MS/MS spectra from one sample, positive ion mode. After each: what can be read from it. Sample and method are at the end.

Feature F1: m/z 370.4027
m/z = 195.0363; relInt = 0.039
m/z = 268.3005; relInt = 0.014
m/z = 282.3158; relInt = 0.539; ion = C19H40N+ (C5H12O lost)
m/z = 283.3235; relInt = 0.097
m/z = 284.3311; relInt = 0.044; ion = C19H42N+ (C5H10O lost)
m/z = 300.3264; relInt = 0.422; ion = C19H42NO+ (C5H10 lost)
m/z = 326.3786; relInt = 0.022; ion = C22H48N+ (C2H4O lost)
m/z = 370.4044; relInt = 1.000; ion = C24H52NO+ (precursor)
Ion formula C24H52NO+; adduct and structure open. Likely class: Organonitrogen compounds. (p = 0.99). RT 3830 s.

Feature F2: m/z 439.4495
m/z = 95.0854; relInt = 0.282; ion = C7H11+
m/z = 97.1011; relInt = 0.370; ion = C7H13+
m/z = 103.0753; relInt = 0.515; ion = C5H11O2+
m/z = 121.1013; relInt = 0.262; ion = C9H13+
m/z = 125.0962; relInt = 0.273; ion = C8H13O+
m/z = 135.1169; relInt = 0.371; ion = C10H15+
m/z = 139.1119; relInt = 0.323; ion = C9H15O+
m/z = 149.1327; relInt = 0.335; ion = C11H17+
m/z = 163.1483; relInt = 0.254; ion = C12H19+
m/z = 439.4514; relInt = 1.000; ion = C29H59O2+ (precursor)
Ion formula C29H59O2+; adduct and structure open. Likely class: Fatty Acyls. (p = 0.95). RT 3889 s.

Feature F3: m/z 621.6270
m/z = 139.1120; relInt = 0.118; ion = C9H15O+
m/z = 185.1175; relInt = 0.215
m/z = 203.1282; relInt = 0.096
m/z = 309.3268; relInt = 0.380; ion = C20H41N2+
m/z = 310.3105; relInt = 1.000; ion = C20H40NO+
m/z = 327.3373; relInt = 0.673; ion = C20H43N2O+
m/z = 337.3581; relInt = 0.368; ion = C22H45N2+
m/z = 338.3417; relInt = 0.965; ion = C22H44NO+
m/z = 355.3687; relInt = 0.688; ion = C22H47N2O+
m/z = 604.6398; relInt = 0.084
C40H81N2O2+; most likely C40H80N2O2 as [M+H]+. No structure assigned. (p = 0.97). RT 3887 s.
Ranked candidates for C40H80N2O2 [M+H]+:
CCCCCCCCCCCCCCCCCCCC(=O)NCCNC(=O)CCCCCCCCCCCCCCCCC (in silico), p=21%
none of these, p=79%

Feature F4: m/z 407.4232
m/z = 95.0853; relInt = 1.000; ion = C7H11+
m/z = 97.1009; relInt = 0.784; ion = C7H13+
m/z = 109.1010; relInt = 0.790; ion = C8H13+
m/z = 111.1167; relInt = 0.483; ion = C8H15+
m/z = 123.1167; relInt = 0.448; ion = C9H15+
m/z = 125.1324; relInt = 0.168; ion = C9H17+
m/z = 137.1324; relInt = 0.188; ion = C10H17+
m/z = 388.4015; relInt = 0.205
m/z = 389.4107; relInt = 0.108
m/z = 407.4226; relInt = 0.491; ion = C28H55O+ (precursor)
C28H55O+; most likely C28H54O as [M+H]+. No structure assigned. (p = 0.86). RT 3825 s.

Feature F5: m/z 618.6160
m/z = 250.2531; relInt = 0.059; ion = C17H32N+
m/z = 252.2687; relInt = 0.160; ion = C17H34N+
m/z = 264.2687; relInt = 1.000; ion = C18H34N+
m/z = 278.2843; relInt = 0.024
m/z = 282.2792; relInt = 0.204; ion = C18H36NO+
m/z = 354.3730; relInt = 0.026
m/z = 618.6145; relInt = 0.021; ion = C41H80NO2+ (precursor)
Cer 18:1;O2/23:0, C41H81NO3, [M+H-H2O]+; ceramide by its class-specific fragments. Double-bond positions are not determined. RT 3882 s.

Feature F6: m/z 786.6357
m/z = 95.0854; relInt = 0.129; ion = C7H11+
m/z = 97.1010; relInt = 0.104; ion = C7H13+
m/z = 109.1011; relInt = 0.099; ion = C8H13+
m/z = 184.0734; relInt = 1.000; ion = C5H15NO4P+
m/z = 294.3158; relInt = 0.219; ion = C20H40N+
m/z = 313.2739; relInt = 0.225; ion = C19H37O3+
m/z = 367.3209; relInt = 0.177; ion = C23H43O3+
m/z = 392.2927; relInt = 0.142; ion = C20H43NO4P+
m/z = 395.3520; relInt = 0.752; ion = C25H47O3+
m/z = 423.3835; relInt = 0.118; ion = C27H51O3+
Ion formula C45H89NO7P+; adduct and structure open. (p = 1.00). RT 3886 s.

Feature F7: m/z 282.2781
m/z = 95.0853; relInt = 0.083; ion = C7H11+
m/z = 97.1010; relInt = 0.122; ion = C7H13+
m/z = 111.1167; relInt = 0.098; ion = C8H15+
m/z = 114.0913; relInt = 0.101; ion = C6H12NO+
m/z = 128.1070; relInt = 0.092; ion = C7H14NO+
m/z = 135.1169; relInt = 0.113; ion = C10H15+
m/z = 149.1326; relInt = 0.103; ion = C11H17+
m/z = 247.2421; relInt = 0.365; ion = C18H31+ (H2O + NH3 lost)
m/z = 265.2527; relInt = 0.322; ion = C18H33O+ (NH3 lost)
m/z = 282.2791; relInt = 1.000; ion = C18H36NO+ (precursor)
C18H35NO, seen as [M+H]+: FA 18:1 amide. The chain is known only by its carbons and double bonds. RT 3875 s.

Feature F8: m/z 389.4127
m/z = 95.0853; relInt = 0.676; ion = C7H11+
m/z = 97.1009; relInt = 0.109; ion = C7H13+
m/z = 109.1010; relInt = 0.545; ion = C8H13+
m/z = 111.1168; relInt = 0.059; ion = C8H15+
m/z = 123.1168; relInt = 0.314; ion = C9H15+
m/z = 137.1325; relInt = 0.189; ion = C10H17+
m/z = 151.1480; relInt = 0.087; ion = C11H19+
m/z = 165.1639; relInt = 0.057; ion = C12H21+
m/z = 179.1796; relInt = 0.030; ion = C13H23+
m/z = 389.4146; relInt = 1.000; ion = C28H53+ (precursor)
Ion formula C28H53+; adduct and structure open. (p = 0.95). RT 3828 s.

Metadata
Organism: Homo sapiens
Instrument: LTQ Orbitrap Velos
Run details: method: lipidomics, positive mode; treatment: MERS-CoV expressing RFP infection; time: 18 hours; material: Calu-3 2B4 cells
Project: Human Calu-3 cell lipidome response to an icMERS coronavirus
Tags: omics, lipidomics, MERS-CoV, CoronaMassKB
